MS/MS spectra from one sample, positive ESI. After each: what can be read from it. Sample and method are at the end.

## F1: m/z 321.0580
321.0582  13 (precursor) | 304.0510  8 | 303.0476  100 (C13H12NaO7+) | 281.0656  16 (C13H13O7+) | 277.0683  22 (C12H14NaO6+) |
263.0551  48 (C13H11O6+) | 252.0317  3 | 245.0919  2 | 239.0550  2 | 237.0758  5 (C12H13O5+) |
219.0653  10 (C12H11O4+) | 191.0703  16 (C11H11O3+) | 191.0339  11 (C10H7O4+) | 149.0598  10 (C9H9O2+) | 127.0389  2 |
111.0441  4 (C6H7O2+)
-> The ion is C13H14NaO8+. Retention 1.7 min.

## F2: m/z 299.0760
282.0690  3 | 281.0655  36 (C13H13O7+) | 264.0583  9 | 263.0550  100 (C13H11O6+) | 239.0550  5 (C11H11O6+) |
237.0757  10 (C12H13O5+) | 235.0601  3 | 221.0445  3 | 220.0686  3 | 219.0653  28 (C12H11O4+) |
192.0734  4 | 191.0702  46 (C11H11O3+) | 191.0338  34 (C10H7O4+) | 177.0545  3 | 163.0389  2 |
155.0338  4 | 149.0598  32 (C9H9O2+) | 149.0234  4 (C8H5O3+) | 127.0390  12 (C6H7O3+) | 121.0648  4 (C8H9O+) |
111.0441  12 (C6H7O2+)
-> The ion is C13H15O8+. Retention 1.7 min.

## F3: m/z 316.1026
282.0688  9 | 281.0655  92 (C13H13O7+) | 264.0583  9 | 263.0550  100 (C13H11O6+) | 239.0549  3 |
237.0757  16 (C12H13O5+) | 219.0652  12 (C12H11O4+) | 191.0702  19 (C11H11O3+) | 191.0338  11 (C10H7O4+) | 149.0598  9 (C9H9O2+) |
127.0389  2 | 111.0440  5 (C6H7O2+)
-> The ion is C13H18NO8+. Retention 1.7 min.

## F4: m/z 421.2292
421.2297  16 (precursor) | 403.2189  12 (C17H31N4O7+) | 385.2088  5 (C17H29N4O6+) | 357.2130  2 | 338.9796  3 |
308.1451  5 (C11H22N3O7+) | 300.1555  5 (C13H22N3O5+) | 293.0088  2 | 290.1706  7 (C12H24N3O5+) | 290.1348  24 (C11H20N3O6+) |
272.1604  10 (C12H22N3O4+) | 272.1248  5 (C11H18N3O5+) | 229.1180  2 | 219.1341  22 (C9H19N2O4+) | 204.1063  3 |
203.1027  74 (C8H15N2O4+) | 201.1234  4 | 176.1113  3 | 175.1078  100 (C7H15N2O3+) | 173.1286  3 |
159.0764  17 (C6H11N2O3+) | 132.1019  7 (C6H14NO2+) | 131.0814  4 | 104.0707  26 (C4H10NO2+)
-> Ion C17H33N4O8+, likely [M+H]+ of C17H32N4O8; structure open. Retention 1.1 min.

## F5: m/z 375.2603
375.2602  49 (precursor) | 258.1532  8 | 257.1496  100 (C12H21N2O4+) | 202.1269  4 | 201.1233  74 (C9H17N2O3+) |
183.1128  4 | 165.1023  10 (C9H13N2O+) | 158.1176  7 (C8H16NO2+) | 154.0863  4 | 119.1179  5 (C5H15N2O+) |
102.0914  7 (C5H12NO+)
-> Ion C17H35N4O5+, likely [M+H]+ of C17H34N4O5; structure open. Retention 1.8 min.
Chance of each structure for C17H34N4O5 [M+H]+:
- 0.19 CCC(=O)N(O)CCCCCNC(=O)CCC(=O)N(O)CCCCCN (in silico)
- 0.81 not listed

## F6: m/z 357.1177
323.0768  4 | 212.0638  6 | 211.0601  100 (C10H11O5+) | 194.0525  4 | 193.0496  55 (C10H9O4+) |
175.0390  15 (C10H7O3+) | 166.0578  3 | 165.0547  52 (C9H9O3+) | 147.0441  9 (C9H7O2+) | 137.0597  46 (C8H9O2+) |
129.0546  20 (C6H9O3+) | 111.0441  2
-> Ion C16H21O9+, likely [M+H]+ of C16H20O9; structure open. Retention 1.5 min.

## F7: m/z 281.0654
281.0655  18 (precursor) | 264.0583  7 | 263.0549  100 (C13H11O6+) | 245.0444  4 (C13H9O5+) | 239.0549  11 (C11H11O6+) |
237.0757  7 (C12H13O5+) | 235.0600  7 (C12H11O5+) | 221.0444  9 (C11H9O5+) | 220.0685  4 | 219.0652  57 (C12H11O4+) |
193.0494  2 | 192.0734  5 | 192.0370  4 | 191.0701  82 (C11H11O3+) | 191.0338  86 (C10H7O4+) |
181.0495  3 | 177.0546  7 (C10H9O3+) | 167.0703  3 | 163.0389  9 (C9H7O3+) | 150.0630  4 |
149.0597  93 (C9H9O2+) | 149.0234  16 (C8H5O3+) | 127.0389  11 (C6H7O3+) | 123.0440  3 | 121.0648  10 (C8H9O+) |
115.0390  2 | 111.0440  17 (C6H7O2+)
-> The ion is C13H13O7+. May be an in-source fragment of F1. Retention 1.7 min.

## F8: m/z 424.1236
408.0995  5 | 407.0973  36 (C19H19O10+) | 389.0876  10 (C19H17O9+) | 388.1504  21 | 371.0749  9 (C19H15O8+) |
370.1395  14 | 363.1075  25 (C18H19O8+) | 352.1295  9 | 345.0970  44 (C18H17O7+) | 341.1319  9 |
340.1293  95 | 328.0897  6 | 327.0864  38 (C18H15O6+) | 319.0812  6 (C16H15O7+) | 317.1021  27 (C17H17O6+) |
299.0914  11 (C17H15O5+) | 294.1234  6 | 282.0721  6 | 281.0659  15 (C13H13O7+) | 263.0911  7 (C14H15O5+) |
263.0549  29 (C13H11O6+) | 262.1188  14 (C15H18O4+•) | 238.0838  22 (C12H14O5+•) | 237.0758  100 (C12H13O5+) | 219.0655  8 (C12H11O4+) |
188.0705  6 (C11H10NO2+) | 127.0390  26 (C6H7O3+) | 111.0441  18 (C6H7O2+)
-> Ion C19H22NO10+, likely [M+NH4]+ of C19H18O10; structure open. Retention 1.6 min.

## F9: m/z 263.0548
263.0549  11 (precursor) | 245.0920  42 | 245.0446  8 (C13H9O5+) | 235.0602  8 (C12H11O5+) | 221.0445  10 (C11H9O5+) |
219.0652  34 (C12H11O4+) | 217.1547  3 | 217.0491  5 (C12H9O4+) | 203.0814  23 | 203.0336  3 |
193.0495  5 (C10H9O4+) | 191.0701  32 (C11H11O3+) | 191.0338  77 (C10H7O4+) | 181.0495  4 (C9H9O4+) | 177.0547  8 (C10H9O3+) |
175.0866  10 | 169.0860  6 | 163.0390  19 (C9H7O3+) | 161.1285  3 | 150.0629  4 |
149.0597  100 (C9H9O2+) | 149.0233  37 (C8H5O3+) | 139.0389  3 | 130.0650  4 | 130.0499  5 |
121.0648  29 | 121.0284  4 | 120.0807  3
-> The ion is C13H11O6+. Retention 1.8 min.

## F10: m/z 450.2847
433.2783  11 | 432.2747  62 (C25H38NO5+) | 414.2638  13 (C25H36NO4+) | 397.2570  12 | 396.2538  53 (C25H34NO3+) |
384.1560  8 | 379.2441  6 | 378.2426  28 (C25H32NO2+) | 324.1564  6 | 302.1446  9 |
300.1955  5 (C19H26NO2+) | 263.0544  8 | 248.1647  34 (C15H22NO2+) | 239.0556  30 (C11H11O6+) | 230.1538  6 (C15H20NO+) |
216.0883  5 | 212.1436  23 (C15H18N+) | 180.1019  100 (C10H14NO2+) | 166.0861  7 (C9H12NO2+) | 162.0914  60 (C10H12NO+) |
136.0756  16 (C8H10NO+) | 134.0963  6 (C9H12N+) | 131.0856  7 (C10H11+) | 130.0498  5 (C5H8NO3+) | 129.1022  16 |
127.0391  6 (C6H7O3+) | 110.0712  10 | 105.0700  6 (C8H9+)
-> The ion is C25H40NO6+. Retention 1.8 min.

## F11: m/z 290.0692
248.0587  3 | 202.0531  3 | 164.0376  65 (C5H10NO3S+) | 146.0270  13 (C5H8NO2S+) | 127.0389  12 (C6H7O3+) |
122.0270  100 (C3H8NO2S+) | 118.0321  12 (C4H8NOS+)
-> Ion C11H16NO6S+, likely [M+H]+ of C11H15NO6S; structure open. Class: Carboxylic acids and derivatives. Retention 1.2 min.
Chance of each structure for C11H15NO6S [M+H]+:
- 0.12 CC(=O)NC(CSC1CC(=O)CC1C(=O)O)C(=O)O (in silico)
- 0.06 CC(=O)NC(CSCC1C(=O)CC1C(=O)O)C(=O)O
- 0.03 CC(=O)NC(CSC(C=CC=O)CC(=O)O)C(=O)O (in silico)
- 0.79 not listed

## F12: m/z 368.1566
368.1566  34 (precursor) | 350.1701  2 | 241.1185  2 | 239.0552  3 | 237.1182  6 |
236.1143  100 (C10H14N5O2+) | 218.1037  7 (C10H12N5O+)
-> Ion C15H22N5O6+, likely [M+H]+ of C15H21N5O6; structure open. Retention 1.8 min.
Chance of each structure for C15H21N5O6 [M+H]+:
- 0.22 O=C(O)CCCCNc1ncnc2c1ncn2C1OC(CO)C(O)C1O
- 0.16 CC(CCNc1ncnc2c1ncn2C1OC(CO)C(O)C1O)C(=O)O (in silico)
- 0.62 not listed

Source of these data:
Sample origin: Streptomyces sp.
Mass spectrometer: Q Exactive
Study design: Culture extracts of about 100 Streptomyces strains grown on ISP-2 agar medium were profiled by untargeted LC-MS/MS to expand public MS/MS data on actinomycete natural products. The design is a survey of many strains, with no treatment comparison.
Material: culture extract
Time: 14 days
Extract: methanol
Method: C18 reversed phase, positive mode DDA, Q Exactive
Medium: ISP-2 agar
Project: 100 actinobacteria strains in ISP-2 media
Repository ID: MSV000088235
